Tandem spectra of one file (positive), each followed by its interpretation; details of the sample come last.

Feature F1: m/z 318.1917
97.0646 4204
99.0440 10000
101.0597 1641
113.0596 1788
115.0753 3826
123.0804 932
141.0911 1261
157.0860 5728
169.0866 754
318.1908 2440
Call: Likely formula C15H24O6 ([M+NH4]+, ion C15H28NO6+). tR 14.9 min.
Peak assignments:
- 318.1908 C15H28NO6+ precursor
- 169.0866 C9H13O3+
- 157.0860 C8H13O3+
- 141.0911 C8H13O2+
- 123.0804 C8H11O+
- 115.0753 C6H11O2+
- 113.0596 C6H9O2+
- 101.0597 C5H9O2+
- 99.0440 C5H7O2+
- 97.0646 C6H9O+

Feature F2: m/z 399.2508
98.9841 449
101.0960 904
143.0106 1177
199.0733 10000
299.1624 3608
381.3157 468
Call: C18H39O7P, seen as [M+H]+. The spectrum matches Tri(butoxyethyl)phosphate, CCCCOCCOP(=O)(OCCOCCCC)OCCOCCCC (MSI level 2). tR 14.5 min.
Peak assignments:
- 299.1624 C12H28O6P+ (*OP(=O)(OCCOCCCC)OCCOCCCC)
- 199.0733 C6H16O5P+
- 143.0106 C2H8O5P+
- 101.0960 C6H13O+ (*CCOCCCC)
- 98.9841 H4O4P+

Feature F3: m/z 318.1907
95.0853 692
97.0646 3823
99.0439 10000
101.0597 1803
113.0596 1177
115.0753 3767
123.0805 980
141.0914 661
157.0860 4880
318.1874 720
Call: Likely formula C15H24O6 ([M+NH4]+, ion C15H28NO6+). tR 13.7 min.
Peak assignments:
- 157.0860 C8H13O3+
- 141.0914 C8H13O2+
- 123.0805 C8H11O+
- 115.0753 C6H11O2+
- 113.0596 C6H9O2+
- 101.0597 C5H9O2+
- 99.0439 C5H7O2+
- 97.0646 C6H9O+
- 95.0853 C7H11+

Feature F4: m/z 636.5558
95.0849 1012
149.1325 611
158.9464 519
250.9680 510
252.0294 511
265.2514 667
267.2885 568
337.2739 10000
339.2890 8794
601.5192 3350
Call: Level 3: DG 18:1_18:2 | C39H70O5 | [M+NH4]+. tR 22.6 min.
Peak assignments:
- 601.5192 C39H69O4+ (H2O + NH3 lost)
- 339.2890 C21H39O3+
- 337.2739 C21H37O3+
- 149.1325 C11H17+
- 95.0849 C7H11+

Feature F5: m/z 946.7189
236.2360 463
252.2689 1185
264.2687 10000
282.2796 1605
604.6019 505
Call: Likely formula C52H99NO13 ([M+H]+, ion C52H100NO13+). tR 23.1 min.
Peak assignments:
- 604.6019 C40H78NO2+
- 282.2796 C18H36NO+
- 264.2687 C18H34N+
- 252.2689 C17H34N+

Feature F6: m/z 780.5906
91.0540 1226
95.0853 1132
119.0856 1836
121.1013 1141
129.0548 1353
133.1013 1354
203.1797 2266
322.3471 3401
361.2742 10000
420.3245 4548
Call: Ion formula C45H83NO7P+; adduct and structure open. Likely class: Glycerophospholipids. tR 23.1 min.
Peak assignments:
- 361.2742 C23H37O3+
- 322.3471 C22H44N+
- 203.1797 C15H23+
- 133.1013 C10H13+
- 129.0548 C6H9O3+
- 121.1013 C9H13+
- 119.0856 C9H11+
- 95.0853 C7H11+
- 91.0540 C7H7+

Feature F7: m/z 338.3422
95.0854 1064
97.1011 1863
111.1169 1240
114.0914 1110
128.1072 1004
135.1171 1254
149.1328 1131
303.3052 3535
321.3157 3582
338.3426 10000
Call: [M+H]+ of FA 22:1 amide, C22H43NO; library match, given at the level the spectrum supports. Double-bond position and branching are not determined. tR 14.2 min.
Peak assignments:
- 338.3426 C22H44NO+ precursor
- 321.3157 C22H41O+ (NH3 lost)
- 303.3052 C22H39+ (H2O + NH3 lost)
- 149.1328 C11H17+
- 135.1171 C10H15+
- 128.1072 C7H14NO+
- 114.0914 C6H12NO+
- 111.1169 C8H15+
- 97.1011 C7H13+

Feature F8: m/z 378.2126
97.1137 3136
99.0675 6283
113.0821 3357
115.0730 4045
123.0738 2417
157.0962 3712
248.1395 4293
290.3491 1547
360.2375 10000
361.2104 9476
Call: Unknown. tR 16.6 min.

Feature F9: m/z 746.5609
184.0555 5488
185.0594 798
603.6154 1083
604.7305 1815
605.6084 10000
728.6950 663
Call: Unassigned. tR 21.4 min.

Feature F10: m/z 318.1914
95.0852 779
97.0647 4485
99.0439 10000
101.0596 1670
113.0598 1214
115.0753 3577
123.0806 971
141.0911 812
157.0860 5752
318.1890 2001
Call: Ion formula C15H28NO6+; adduct and structure open. tR 15.1 min.
Peak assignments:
- 318.1890 C15H28NO6+ precursor
- 157.0860 C8H13O3+
- 141.0911 C8H13O2+
- 123.0806 C8H11O+
- 115.0753 C6H11O2+
- 113.0598 C6H9O2+
- 101.0596 C5H9O2+
- 99.0439 C5H7O2+
- 97.0647 C6H9O+
- 95.0852 C7H11+

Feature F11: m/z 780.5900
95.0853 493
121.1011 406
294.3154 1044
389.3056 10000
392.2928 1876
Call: Ion formula C45H83NO7P+; adduct and structure open. tR 23.0 min.
Peak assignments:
- 392.2928 C20H43NO4P+
- 389.3056 C25H41O3+
- 294.3154 C20H40N+
- 121.1011 C9H13+
- 95.0853 C7H11+

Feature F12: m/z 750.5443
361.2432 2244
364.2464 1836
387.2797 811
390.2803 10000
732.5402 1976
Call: Ion formula C43H77NO7P+; adduct and structure open. tR 20.6 min.
Peak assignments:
- 390.2803 C27H36NO+

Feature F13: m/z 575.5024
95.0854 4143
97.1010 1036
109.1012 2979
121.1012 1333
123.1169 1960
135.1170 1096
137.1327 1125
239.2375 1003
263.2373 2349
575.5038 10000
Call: Ion formula C37H67O4+; adduct and structure open. Likely class: Glycerolipids. tR 22.4 min.
Peak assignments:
- 575.5038 C37H67O4+ precursor
- 263.2373 C18H31O+
- 239.2375 C16H31O+
- 137.1327 C10H17+
- 135.1170 C10H15+
- 123.1169 C9H15+
- 121.1012 C9H13+
- 109.1012 C8H13+
- 97.1010 C7H13+
- 95.0854 C7H11+

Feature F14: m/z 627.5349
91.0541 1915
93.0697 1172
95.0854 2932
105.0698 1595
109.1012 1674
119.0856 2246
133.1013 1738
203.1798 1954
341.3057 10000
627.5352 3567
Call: Ion formula C41H71O4+; adduct and structure open. tR 16.9 min.
Peak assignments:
- 627.5352 C41H71O4+ precursor
- 341.3057 C21H41O3+
- 203.1798 C15H23+
- 133.1013 C10H13+
- 119.0856 C9H11+
- 109.1012 C8H13+
- 105.0698 C8H9+
- 95.0854 C7H11+
- 93.0697 C7H9+
- 91.0541 C7H7+

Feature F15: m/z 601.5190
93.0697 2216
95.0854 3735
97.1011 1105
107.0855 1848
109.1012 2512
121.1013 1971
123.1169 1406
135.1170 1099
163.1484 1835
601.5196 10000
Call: Likely formula C39H70O5 ([M+H-H2O]+, ion C39H69O4+). tR 15.9 min.
Peak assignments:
- 601.5196 C39H69O4+ precursor
- 163.1484 C12H19+
- 135.1170 C10H15+
- 123.1169 C9H15+
- 121.1013 C9H13+
- 109.1012 C8H13+
- 107.0855 C8H11+
- 97.1011 C7H13+
- 95.0854 C7H11+
- 93.0697 C7H9+

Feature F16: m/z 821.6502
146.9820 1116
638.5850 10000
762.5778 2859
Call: Likely formula C46H91N2O6P ([M+Na]+, ion C46H91N2NaO6P+). tR 22.9 min.
Peak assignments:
- 762.5778 C43H82NNaO6P+ (C3H9N lost)
- 146.9820 C2H5NaO4P+

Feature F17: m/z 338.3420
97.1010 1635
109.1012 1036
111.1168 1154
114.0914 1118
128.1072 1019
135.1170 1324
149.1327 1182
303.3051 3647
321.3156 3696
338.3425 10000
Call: FA 22:1 amide, C22H43NO, [M+H]+ (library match). Double-bond position and branching are not determined. tR 14.0 min.
Peak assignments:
- 338.3425 C22H44NO+ precursor
- 321.3156 C22H41O+ (NH3 lost)
- 303.3051 C22H39+ (H2O + NH3 lost)
- 149.1327 C11H17+
- 135.1170 C10H15+
- 128.1072 C7H14NO+
- 114.0914 C6H12NO+
- 111.1168 C8H15+
- 109.1012 C8H13+
- 97.1010 C7H13+

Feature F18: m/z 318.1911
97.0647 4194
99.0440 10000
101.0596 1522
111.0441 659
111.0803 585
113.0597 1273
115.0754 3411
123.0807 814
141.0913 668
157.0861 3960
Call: Likely formula C15H24O6 ([M+NH4]+, ion C15H28NO6+). tR 14.1 min.
Peak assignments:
- 157.0861 C8H13O3+
- 141.0913 C8H13O2+
- 123.0807 C8H11O+
- 115.0754 C6H11O2+
- 113.0597 C6H9O2+
- 111.0803 C7H11O+
- 111.0441 C6H7O2+
- 101.0596 C5H9O2+
- 99.0440 C5H7O2+
- 97.0647 C6H9O+

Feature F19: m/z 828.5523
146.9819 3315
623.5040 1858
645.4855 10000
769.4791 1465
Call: Likely formula C46H80NO8P ([M+Na]+, ion C46H80NNaO8P+). tR 18.5 min.
Peak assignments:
- 769.4791 C43H71NaO8P+ (C3H9N lost)
- 623.5040 C41H67O4+
- 146.9819 C2H5NaO4P+

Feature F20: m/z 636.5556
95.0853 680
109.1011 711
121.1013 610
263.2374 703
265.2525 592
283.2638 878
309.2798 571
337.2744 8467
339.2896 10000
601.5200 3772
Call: Fragments are those of a diacylglycerol. Mass fits DG 18:1_18:2, C39H70O5, as [M+NH4]+. tR 22.5 min.
Peak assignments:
- 601.5200 C39H69O4+ (H2O + NH3 lost)
- 339.2896 C21H39O3+
- 337.2744 C21H37O3+
- 309.2798 C20H37O2+
- 283.2638 C18H35O2+
- 265.2525 C18H33O+
- 263.2374 C18H31O+
- 121.1013 C9H13+
- 109.1011 C8H13+
- 95.0853 C7H11+

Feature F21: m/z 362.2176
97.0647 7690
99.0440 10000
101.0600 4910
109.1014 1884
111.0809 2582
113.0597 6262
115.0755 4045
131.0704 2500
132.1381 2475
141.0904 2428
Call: Ion formula C17H32NO7+; adduct and structure open. tR 14.1 min.
Peak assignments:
- 141.0904 C8H13O2+
- 131.0704 C6H11O3+
- 115.0755 C6H11O2+
- 113.0597 C6H9O2+
- 111.0809 C7H11O+
- 109.1014 C8H13+
- 101.0600 C5H9O2+
- 99.0440 C5H7O2+
- 97.0647 C6H9O+

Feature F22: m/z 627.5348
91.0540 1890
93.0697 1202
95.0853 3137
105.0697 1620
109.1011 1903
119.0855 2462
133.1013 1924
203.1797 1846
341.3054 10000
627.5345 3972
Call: Ion formula C41H71O4+; adduct and structure open. Likely class: Glycerolipids. tR 17.1 min.
Peak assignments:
- 627.5345 C41H71O4+ precursor
- 341.3054 C21H41O3+
- 203.1797 C15H23+
- 133.1013 C10H13+
- 119.0855 C9H11+
- 109.1011 C8H13+
- 105.0697 C8H9+
- 95.0853 C7H11+
- 93.0697 C7H9+
- 91.0540 C7H7+

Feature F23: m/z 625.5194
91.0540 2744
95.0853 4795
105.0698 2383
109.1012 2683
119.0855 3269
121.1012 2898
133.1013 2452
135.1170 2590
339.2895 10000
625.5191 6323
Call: Likely formula C41H70O5 ([M+H-H2O]+, ion C41H69O4+). tR 15.3 min.
Peak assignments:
- 625.5191 C41H69O4+ precursor
- 339.2895 C21H39O3+
- 135.1170 C10H15+
- 133.1013 C10H13+
- 121.1012 C9H13+
- 119.0855 C9H11+
- 109.1012 C8H13+
- 105.0698 C8H9+
- 95.0853 C7H11+
- 91.0540 C7H7+

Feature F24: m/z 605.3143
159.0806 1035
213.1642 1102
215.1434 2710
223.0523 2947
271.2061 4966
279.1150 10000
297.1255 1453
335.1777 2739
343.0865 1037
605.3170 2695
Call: Neutral formula C33H50O6P2 ([M+H]+); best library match Bis (2,4-di-tert-butylphenyl) pentaerythritol diphosphite, SMILES CC(C)(C)c1ccc(OP2OCC3(CO2)COP(Oc2ccc(C(C)(C)C)cc2C(C)(C)C)OC3)c(C(C)(C)C)c1. Isomers are not excluded. tR 20.5 min.
Peak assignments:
- 605.3170 C33H51O6P2+ precursor
- 335.1777 C19H28O3P+
- 279.1150 C15H20O3P+
- 271.2061 C19H27O+
- 223.0523 C11H12O3P+
- 215.1434 C15H19O+
- 213.1642 C16H21+
- 159.0806 C11H11O+

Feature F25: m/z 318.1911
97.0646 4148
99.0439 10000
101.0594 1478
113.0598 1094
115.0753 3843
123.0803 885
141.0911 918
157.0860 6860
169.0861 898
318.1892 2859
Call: Ion formula C15H28NO6+; adduct and structure open. tR 13.9 min.
Peak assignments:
- 318.1892 C15H28NO6+ precursor
- 169.0861 C9H13O3+
- 157.0860 C8H13O3+
- 141.0911 C8H13O2+
- 123.0803 C8H11O+
- 115.0753 C6H11O2+
- 113.0598 C6H9O2+
- 101.0594 C5H9O2+
- 99.0439 C5H7O2+
- 97.0646 C6H9O+

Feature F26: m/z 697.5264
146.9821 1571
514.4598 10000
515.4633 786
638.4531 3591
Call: [M+Na]+ of SM 32:1;O2, C37H75N2O6P. tR 16.0 min.
Peak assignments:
- 638.4531 C34H66NNaO6P+ (C3H9N lost)
- 514.4598 C32H61NNaO2+
- 146.9821 C2H5NaO4P+

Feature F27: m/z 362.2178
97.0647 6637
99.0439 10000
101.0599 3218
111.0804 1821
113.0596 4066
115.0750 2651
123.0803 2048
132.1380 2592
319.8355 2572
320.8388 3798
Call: Ion formula C17H32NO7+; adduct and structure open. tR 15.2 min.
Peak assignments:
- 123.0803 C8H11O+
- 115.0750 C6H11O2+
- 113.0596 C6H9O2+
- 111.0804 C7H11O+
- 101.0599 C5H9O2+
- 99.0439 C5H7O2+
- 97.0647 C6H9O+

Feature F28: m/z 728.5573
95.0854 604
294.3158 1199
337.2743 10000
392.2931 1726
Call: Ion formula C41H79NO7P+; adduct and structure open. tR 22.2 min.
Peak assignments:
- 392.2931 C20H43NO4P+
- 337.2743 C21H37O3+
- 294.3158 C20H40N+
- 95.0854 C7H11+

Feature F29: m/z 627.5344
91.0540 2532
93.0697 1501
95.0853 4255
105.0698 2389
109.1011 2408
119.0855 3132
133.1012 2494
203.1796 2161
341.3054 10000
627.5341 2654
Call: Likely formula C41H72O5 ([M+H-H2O]+, ion C41H71O4+). tR 21.2 min.
Peak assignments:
- 627.5341 C41H71O4+ precursor
- 341.3054 C21H41O3+
- 203.1796 C15H23+
- 133.1012 C10H13+
- 119.0855 C9H11+
- 109.1011 C8H13+
- 105.0698 C8H9+
- 95.0853 C7H11+
- 93.0697 C7H9+
- 91.0540 C7H7+

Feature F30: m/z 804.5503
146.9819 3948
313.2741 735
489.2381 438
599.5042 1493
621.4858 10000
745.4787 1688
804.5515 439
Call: Likely formula C44H80NO8P ([M+Na]+, ion C44H80NNaO8P+). tR 18.9 min.
Peak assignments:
- 804.5515 C44H80NNaO8P+ precursor
- 745.4787 C41H71NaO8P+ (C3H9N lost)
- 599.5042 C39H67O4+
- 489.2381 C25H39NaO6P+
- 313.2741 C19H37O3+
- 146.9819 C2H5NaO4P+

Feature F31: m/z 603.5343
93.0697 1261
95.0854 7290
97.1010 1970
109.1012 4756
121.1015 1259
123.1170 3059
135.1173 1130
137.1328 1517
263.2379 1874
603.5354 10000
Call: Likely formula C39H72O5 ([M+H-H2O]+, ion C39H71O4+). Likely class: Glycerolipids. tR 21.5 min.
Peak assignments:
- 603.5354 C39H71O4+ precursor
- 263.2379 C18H31O+
- 137.1328 C10H17+
- 135.1173 C10H15+
- 123.1170 C9H15+
- 121.1015 C9H13+
- 109.1012 C8H13+
- 97.1010 C7H13+
- 95.0854 C7H11+
- 93.0697 C7H9+

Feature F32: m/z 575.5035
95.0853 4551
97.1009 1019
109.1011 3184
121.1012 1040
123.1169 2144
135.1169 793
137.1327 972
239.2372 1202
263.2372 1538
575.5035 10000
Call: Ion formula C37H67O4+; adduct and structure open. tR 15.2 min.
Peak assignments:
- 575.5035 C37H67O4+ precursor
- 263.2372 C18H31O+
- 239.2372 C16H31O+
- 137.1327 C10H17+
- 135.1169 C10H15+
- 123.1169 C9H15+
- 121.1012 C9H13+
- 109.1011 C8H13+
- 97.1009 C7H13+
- 95.0853 C7H11+

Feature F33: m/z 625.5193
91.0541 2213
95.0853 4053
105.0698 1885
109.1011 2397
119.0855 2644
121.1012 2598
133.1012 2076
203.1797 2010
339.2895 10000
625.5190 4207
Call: Likely formula C41H70O5 ([M+H-H2O]+, ion C41H69O4+). tR 15.5 min.
Peak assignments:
- 625.5190 C41H69O4+ precursor
- 339.2895 C21H39O3+
- 203.1797 C15H23+
- 133.1012 C10H13+
- 121.1012 C9H13+
- 119.0855 C9H11+
- 109.1011 C8H13+
- 105.0698 C8H9+
- 95.0853 C7H11+
- 91.0541 C7H7+

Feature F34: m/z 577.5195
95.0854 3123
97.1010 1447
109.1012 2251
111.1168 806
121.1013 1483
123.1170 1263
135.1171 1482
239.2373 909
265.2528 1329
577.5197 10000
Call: Ion formula C37H69O4+; adduct and structure open. tR 16.8 min.
Peak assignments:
- 577.5197 C37H69O4+ precursor
- 265.2528 C18H33O+
- 239.2373 C16H31O+
- 135.1171 C10H15+
- 123.1170 C9H15+
- 121.1013 C9H13+
- 111.1168 C8H15+
- 109.1012 C8H13+
- 97.1010 C7H13+
- 95.0854 C7H11+

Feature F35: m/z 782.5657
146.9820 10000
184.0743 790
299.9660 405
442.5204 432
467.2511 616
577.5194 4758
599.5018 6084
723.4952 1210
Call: [M+Na]+ of PC 34:1, C42H82NO8P. tR 20.5 min.
Peak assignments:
- 723.4952 C39H73NaO8P+ (C3H9N lost)
- 146.9820 C2H5NaO4P+

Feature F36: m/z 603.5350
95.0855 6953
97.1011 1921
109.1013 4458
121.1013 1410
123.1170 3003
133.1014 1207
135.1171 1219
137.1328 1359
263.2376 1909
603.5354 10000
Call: Likely formula C39H72O5 ([M+H-H2O]+, ion C39H71O4+). tR 17.4 min.
Peak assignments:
- 603.5354 C39H71O4+ precursor
- 263.2376 C18H31O+
- 137.1328 C10H17+
- 135.1171 C10H15+
- 133.1014 C10H13+
- 123.1170 C9H15+
- 121.1013 C9H13+
- 109.1013 C8H13+
- 97.1011 C7H13+
- 95.0855 C7H11+

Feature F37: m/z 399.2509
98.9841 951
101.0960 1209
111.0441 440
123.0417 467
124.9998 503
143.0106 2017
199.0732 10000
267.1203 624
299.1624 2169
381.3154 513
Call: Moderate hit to Tri(butoxyethyl)phosphate, CCCCOCCOP(=O)(OCCOCCCC)OCCOCCCC; C18H39O7P as [M+H]+. The formula is firmer than the structure. tR 14.3 min.
Peak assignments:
- 299.1624 C12H28O6P+
- 199.0732 C6H16O5P+
- 143.0106 C2H8O5P+
- 124.9998 C2H6O4P+
- 101.0960 C6H13O+
- 98.9841 H4O4P+

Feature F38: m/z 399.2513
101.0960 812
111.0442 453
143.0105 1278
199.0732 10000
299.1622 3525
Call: Level 3: C18H39O7P | [M+H]+ | Tri(butoxyethyl)phosphate or isomer | CCCCOCCOP(=O)(OCCOCCCC)OCCOCCCC. tR 13.6 min.
Peak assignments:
- 299.1622 C12H28O6P+
- 199.0732 C6H16O5P+
- 143.0105 C2H8O5P+
- 101.0960 C6H13O+

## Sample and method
Organism: Homo sapiens
Instrument: LTQ Velos ETD
Clinical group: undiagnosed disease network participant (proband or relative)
Method: LC-MS/MS lipidomics positive mode
Material: blood plasma
Title: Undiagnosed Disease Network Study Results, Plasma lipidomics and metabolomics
